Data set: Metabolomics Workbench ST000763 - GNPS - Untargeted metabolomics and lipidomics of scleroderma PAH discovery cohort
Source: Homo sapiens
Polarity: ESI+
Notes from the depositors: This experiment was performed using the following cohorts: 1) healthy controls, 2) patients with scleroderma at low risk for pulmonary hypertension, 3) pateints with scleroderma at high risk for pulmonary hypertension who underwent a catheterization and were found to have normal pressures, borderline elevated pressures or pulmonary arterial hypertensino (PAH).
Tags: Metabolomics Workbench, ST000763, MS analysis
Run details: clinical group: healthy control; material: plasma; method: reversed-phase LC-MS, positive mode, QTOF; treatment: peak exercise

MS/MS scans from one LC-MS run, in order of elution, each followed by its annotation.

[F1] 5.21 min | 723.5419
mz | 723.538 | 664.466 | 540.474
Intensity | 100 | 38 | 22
ion | C39H77N2NaO6P+ (precursor) | C36H68NNaO6P+ (C3H9N lost) | -
Best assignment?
Ion C39H77N2NaO6P+, likely [M+Na]+ of C39H77N2O6P; structure open.

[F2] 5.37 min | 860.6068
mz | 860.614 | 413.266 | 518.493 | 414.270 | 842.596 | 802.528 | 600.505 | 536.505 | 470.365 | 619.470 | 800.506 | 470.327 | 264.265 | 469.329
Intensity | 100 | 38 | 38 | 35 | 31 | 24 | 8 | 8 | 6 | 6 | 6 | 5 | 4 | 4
ion | C46H86NO13+ (precursor) | C26H37O4+ | C34H64NO2+ | C18H40NO9+ | C46H84NO12+ (H2O lost) | C42H76NO13+ (C4H10 lost) | - | C34H66NO3+ | C30H48NO3+ | - | - | C29H44NO4+ | - | C30H45O4+
What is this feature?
Ion C46H86NO13+, likely [M+H]+ of C46H85NO13; structure open.

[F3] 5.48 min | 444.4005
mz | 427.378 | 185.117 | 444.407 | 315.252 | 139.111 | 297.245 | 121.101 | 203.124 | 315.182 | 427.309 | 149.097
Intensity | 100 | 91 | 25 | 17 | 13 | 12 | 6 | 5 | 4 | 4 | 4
ion | C26H51O4+ (NH3 lost) | C10H17O3+ | C26H54NO4+ (precursor) | C18H35O4+ (C8H19N lost) | C9H15O+ | - | C9H13+ | - | - | - | -
Best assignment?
Ion C26H54NO4+, likely [M+NH4]+ of C26H50O4; structure open.
Candidates for C26H50O4 [M+NH4]+, with the chance of each: Dioctyl sebacate, CCCCCCCCOC(=O)CCCCCCCCC(=O)OCCCCCCCC (0.30); bis (2ethylhexyl) sebacate, CCCCC(CC)COC(=O)CCCCCCCCC(=O)OCC(CC)CCCC (0.09); bis(6-methylheptyl) decanedioate, CC(C)CCCCCOC(=O)CCCCCCCCC(=O)OCCCCCC(C)C (0.07); other (0.54)

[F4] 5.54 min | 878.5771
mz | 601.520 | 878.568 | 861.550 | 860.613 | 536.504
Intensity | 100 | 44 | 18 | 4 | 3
ion | C39H69O4+ | C45H85NO13P+ (precursor) | C45H82O13P+ (NH3 lost) | - | -
What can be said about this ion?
Fragments are those of a phosphatidylinositol. Mass fits PI 36:3, C45H81O13P, as [M+NH4]+.

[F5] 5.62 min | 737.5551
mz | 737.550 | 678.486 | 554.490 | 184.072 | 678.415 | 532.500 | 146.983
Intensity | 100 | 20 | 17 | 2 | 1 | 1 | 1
ion | C40H79N2NaO6P+ (precursor) | C37H70NNaO6P+ (C3H9N lost) | - | - | - | - | -
What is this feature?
Ion C40H79N2NaO6P+, likely [M+Na]+ of C40H79N2O6P; structure open.

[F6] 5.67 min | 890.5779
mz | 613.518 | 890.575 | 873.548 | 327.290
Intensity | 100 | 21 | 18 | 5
ion | C40H69O4+ | C46H85NO13P+ (precursor) | C46H82O13P+ (NH3 lost) | C20H39O3+
What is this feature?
PI 37:4, C46H81O13P, [M+NH4]+; phosphatidylinositol by its class-specific fragments.

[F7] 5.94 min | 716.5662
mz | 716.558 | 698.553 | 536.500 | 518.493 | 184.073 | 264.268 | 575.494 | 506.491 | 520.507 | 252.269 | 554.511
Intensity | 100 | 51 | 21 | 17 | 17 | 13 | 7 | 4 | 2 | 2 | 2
ion | - | C40H76NO8+ (H2O lost) | C34H66NO3+ (C6H12O6 lost) | C34H64NO2+ (C6H14O7 lost) | - | C18H34N+ | - | C33H64NO2+ | - | C17H34N+ | -
What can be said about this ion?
Level 3: C40H77NO9 | [M+H]+ | HexCer 34:1;O3 or isomer.

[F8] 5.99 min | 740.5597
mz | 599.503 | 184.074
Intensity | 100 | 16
ion | C39H67O4+ (C3H12NO3P lost) | C5H15NO4P+
What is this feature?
The ion is C42H79NO7P+.

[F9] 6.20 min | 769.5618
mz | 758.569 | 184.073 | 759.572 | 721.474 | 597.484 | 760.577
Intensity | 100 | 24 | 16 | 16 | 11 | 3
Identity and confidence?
Not annotated.

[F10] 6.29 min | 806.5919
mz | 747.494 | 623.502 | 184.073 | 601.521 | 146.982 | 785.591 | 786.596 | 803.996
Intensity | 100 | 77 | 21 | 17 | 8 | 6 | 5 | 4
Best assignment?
Unknown.

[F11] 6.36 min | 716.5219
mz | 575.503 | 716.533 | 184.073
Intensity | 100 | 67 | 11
ion | C37H67O4+ (C2H8NO4P lost) | - | C5H15NO4P+
What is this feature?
The ion is C39H75NO8P+.

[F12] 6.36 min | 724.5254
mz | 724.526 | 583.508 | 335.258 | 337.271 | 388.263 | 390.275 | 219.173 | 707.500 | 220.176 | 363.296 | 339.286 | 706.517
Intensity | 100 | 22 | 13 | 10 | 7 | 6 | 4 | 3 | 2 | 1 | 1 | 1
ion | C41H75NO7P+ (precursor) | C39H67O3+ (C2H8NO4P lost) | C21H35O3+ | C21H37O3+ | - | C20H41NO4P+ | C15H23O+ | C41H72O7P+ (NH3 lost) | - | - | - | -
Best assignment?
Ion C41H75NO7P+, likely [M+H]+ of C41H74NO7P; structure open.

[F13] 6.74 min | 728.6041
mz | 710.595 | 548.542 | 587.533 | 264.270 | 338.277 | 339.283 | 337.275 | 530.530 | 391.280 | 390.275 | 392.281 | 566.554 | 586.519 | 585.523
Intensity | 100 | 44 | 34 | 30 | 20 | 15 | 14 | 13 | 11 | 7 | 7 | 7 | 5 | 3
ion | C42H80NO7+ (H2O lost) | C36H70NO2+ (C6H12O6 lost) | - | C18H34N+ | - | - | C21H37O3+ | C36H68NO+ (C6H14O7 lost) | - | - | C23H38NO4+ | C36H72NO3+ (C6H10O5 lost) | - | -
Annotation?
Lipid: HexCer 18:1;O2/18:0 (C42H81NO8, [M+H]+).

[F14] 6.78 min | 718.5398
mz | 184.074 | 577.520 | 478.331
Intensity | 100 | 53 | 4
ion | C5H15NO4P+ | C37H69O4+ (C2H8NO4P lost) | C24H49NO6P+
What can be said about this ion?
The ion is C39H77NO8P+.

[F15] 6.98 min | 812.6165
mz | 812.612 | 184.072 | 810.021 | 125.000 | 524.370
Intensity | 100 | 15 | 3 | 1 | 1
ion | C46H87NO8P+ (precursor) | C5H15NO4P+ | - | C2H6O4P+ | C26H55NO7P+
What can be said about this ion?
Ion C46H87NO8P+, likely [M+H]+ of C46H86NO8P; structure open.

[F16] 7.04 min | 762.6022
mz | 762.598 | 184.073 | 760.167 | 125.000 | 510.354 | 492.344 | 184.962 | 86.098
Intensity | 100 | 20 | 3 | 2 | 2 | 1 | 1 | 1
ion | C42H85NO8P+ (precursor) | C5H15NO4P+ | - | C2H6O4P+ | C25H53NO7P+ | C25H51NO6P+ | - | -
What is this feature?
Lipid: PC 34:0 (C42H84NO8P, [M+H]+).

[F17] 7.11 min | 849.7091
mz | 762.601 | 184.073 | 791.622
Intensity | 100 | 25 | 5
ion | C42H85NO8P+ (C5H13N lost) | C5H15NO4P+ | C43H88N2O8P+ (C4H10 lost)
Which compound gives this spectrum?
The ion is C47H98N2O8P+.

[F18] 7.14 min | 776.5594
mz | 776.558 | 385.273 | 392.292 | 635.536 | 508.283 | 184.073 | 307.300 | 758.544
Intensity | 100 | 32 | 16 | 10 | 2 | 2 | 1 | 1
ion | C45H79NO7P+ (precursor) | - | - | - | C27H43NO6P+ | C5H15NO4P+ | C21H39O+ | -
Best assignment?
The ion is C45H79NO7P+.

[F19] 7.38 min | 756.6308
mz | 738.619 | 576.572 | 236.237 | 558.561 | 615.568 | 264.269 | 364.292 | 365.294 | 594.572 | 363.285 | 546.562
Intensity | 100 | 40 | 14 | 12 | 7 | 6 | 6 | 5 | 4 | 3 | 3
ion | C44H84NO7+ (H2O lost) | C38H74NO2+ (C6H12O6 lost) | C16H30N+ | C38H72NO+ (C6H14O7 lost) | C41H75O3+ (C3H11NO5 lost) | C18H34N+ | - | - | - | - | -
What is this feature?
Ion C44H86NO8+, likely [M+H]+ of C44H85NO8; structure open. Likely class: Sphingolipids.

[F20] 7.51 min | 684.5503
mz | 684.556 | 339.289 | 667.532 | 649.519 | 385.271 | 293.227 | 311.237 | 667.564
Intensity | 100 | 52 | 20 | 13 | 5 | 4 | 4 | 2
ion | C43H74NO5+ (precursor) | C21H39O3+ | C43H71O5+ (NH3 lost) | C43H69O4+ (H2O + NH3 lost) | C25H37O3+ | C22H29+ | C22H31O+ | -
Best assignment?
Ion C43H74NO5+, likely [M+NH4]+ of C43H70O5; structure open.

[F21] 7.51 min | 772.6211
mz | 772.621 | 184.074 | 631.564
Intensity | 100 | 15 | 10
ion | C44H87NO7P+ (precursor) | C5H15NO4P+ | C41H75O4+ (C3H12NO3P lost)
What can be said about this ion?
Ion C44H87NO7P+, likely [M+H]+ of C44H86NO7P; structure open.

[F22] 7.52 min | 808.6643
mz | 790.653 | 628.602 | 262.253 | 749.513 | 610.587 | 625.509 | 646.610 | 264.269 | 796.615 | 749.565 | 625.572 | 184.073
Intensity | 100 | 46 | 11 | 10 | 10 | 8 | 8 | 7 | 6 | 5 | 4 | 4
ion | C48H88NO7+ (H2O lost) | C42H78NO2+ (C6H12O6 lost) | C18H32N+ | - | - | - | C42H80NO3+ (C6H10O5 lost) | C18H34N+ | - | - | C39H77O5+ (C9H13NO3 lost) | -
What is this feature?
Ion C48H90NO8+, likely [M+H]+ of C48H89NO8; structure open. Likely class: Sphingolipids.

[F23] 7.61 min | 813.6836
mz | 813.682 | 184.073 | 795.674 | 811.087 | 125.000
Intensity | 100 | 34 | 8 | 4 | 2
ion | C47H94N2O6P+ (precursor) | C5H15NO4P+ | C47H92N2O5P+ (H2O lost) | - | C2H6O4P+
Annotation?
Lipid: SM 42:2;O2 (C47H93N2O6P, [M+H]+).

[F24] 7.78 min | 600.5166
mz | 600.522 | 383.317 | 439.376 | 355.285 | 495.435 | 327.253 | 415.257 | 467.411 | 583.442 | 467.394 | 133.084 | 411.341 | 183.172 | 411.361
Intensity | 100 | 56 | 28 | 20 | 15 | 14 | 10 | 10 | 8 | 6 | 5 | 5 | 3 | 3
ion | C35H70NO6+ (precursor) | C23H43O4+ | C27H51O4+ (C8H19NO2 lost) | C21H39O4+ | - | C19H35O4+ | - | C29H55O4+ (C6H15NO2 lost) | - | - | - | - | - | -
Which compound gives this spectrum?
[M+NH4]+ of TG 32:0, C35H66O6 (rule-based lipid annotation).

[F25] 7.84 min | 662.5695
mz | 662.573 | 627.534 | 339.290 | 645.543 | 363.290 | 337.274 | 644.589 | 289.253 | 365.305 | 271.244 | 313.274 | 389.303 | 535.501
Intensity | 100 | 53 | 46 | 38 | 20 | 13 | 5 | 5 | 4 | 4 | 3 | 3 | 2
ion | C41H76NO5+ (precursor) | C41H71O4+ (H2O + NH3 lost) | C21H39O3+ | C41H73O5+ (NH3 lost) | C23H39O3+ | C21H37O3+ | - | C20H33O+ | C23H41O3+ | - | C19H37O3+ | C25H41O3+ | -
Annotation?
Head-group and chain ions give diacylglycerol: DG 18:1_20:3, C41H72O5, [M+NH4]+.

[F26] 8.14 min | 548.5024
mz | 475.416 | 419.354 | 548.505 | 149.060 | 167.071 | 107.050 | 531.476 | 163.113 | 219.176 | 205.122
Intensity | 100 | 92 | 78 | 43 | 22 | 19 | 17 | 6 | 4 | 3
ion | C31H55O3+ (C4H11N lost) | C27H47O3+ (C8H19N lost) | C35H66NO3+ (precursor) | C9H9O2+ | C9H11O3+ | C7H7O+ | C35H63O3+ (NH3 lost) | C11H15O+ | - | -
What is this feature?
The ion is C35H66NO3+.

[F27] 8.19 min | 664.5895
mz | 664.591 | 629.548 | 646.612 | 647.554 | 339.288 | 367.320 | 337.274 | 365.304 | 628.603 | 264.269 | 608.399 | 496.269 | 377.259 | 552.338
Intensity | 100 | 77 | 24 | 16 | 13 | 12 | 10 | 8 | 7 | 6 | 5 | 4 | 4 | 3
ion | C41H78NO5+ (precursor) | C41H73O4+ (H2O + NH3 lost) | - | - | C21H39O3+ | C23H43O3+ | C21H37O3+ | C23H41O3+ | - | C18H34N+ | - | - | - | -
Best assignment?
Ion formula probably C41H78NO5+.

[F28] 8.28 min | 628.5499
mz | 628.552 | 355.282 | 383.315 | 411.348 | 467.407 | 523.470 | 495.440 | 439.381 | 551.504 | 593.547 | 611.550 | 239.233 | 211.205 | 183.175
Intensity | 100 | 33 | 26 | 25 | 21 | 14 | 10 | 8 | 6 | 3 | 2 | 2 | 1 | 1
ion | C37H74NO6+ (precursor) | C21H39O4+ | C23H43O4+ | C25H47O4+ | C29H55O4+ (C8H19NO2 lost) | C33H63O4+ (C4H11NO2 lost) | C31H59O4+ (C6H15NO2 lost) | C27H51O4+ (C10H23NO2 lost) | C35H67O4+ (C2H7NO2 lost) | - | - | - | C14H27O+ | -
Identity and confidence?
Level 3: TG 34:0 | C37H70O6 | [M+NH4]+.

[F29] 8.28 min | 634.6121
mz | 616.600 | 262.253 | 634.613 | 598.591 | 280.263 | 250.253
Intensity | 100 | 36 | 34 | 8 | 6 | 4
ion | C41H78NO2+ (H2O lost) | C18H32N+ | C41H80NO3+ (precursor) | C41H76NO+ (2 H2O lost) | C18H34NO+ | -
Which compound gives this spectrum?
Ion C41H80NO3+, likely [M+H]+ of C41H79NO3; structure open.

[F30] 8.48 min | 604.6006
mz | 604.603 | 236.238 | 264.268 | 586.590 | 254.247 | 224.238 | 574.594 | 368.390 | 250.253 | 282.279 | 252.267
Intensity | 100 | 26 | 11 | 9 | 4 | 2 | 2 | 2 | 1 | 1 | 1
ion | C40H78NO2+ (precursor) | C16H30N+ | C18H34N+ | C40H76NO+ (H2O lost) | C16H32NO+ | C15H30N+ | C39H76NO+ (CH2O lost) | C24H50NO+ | C17H32N+ | C18H36NO+ | -
Which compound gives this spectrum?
The ion is C40H78NO2+.
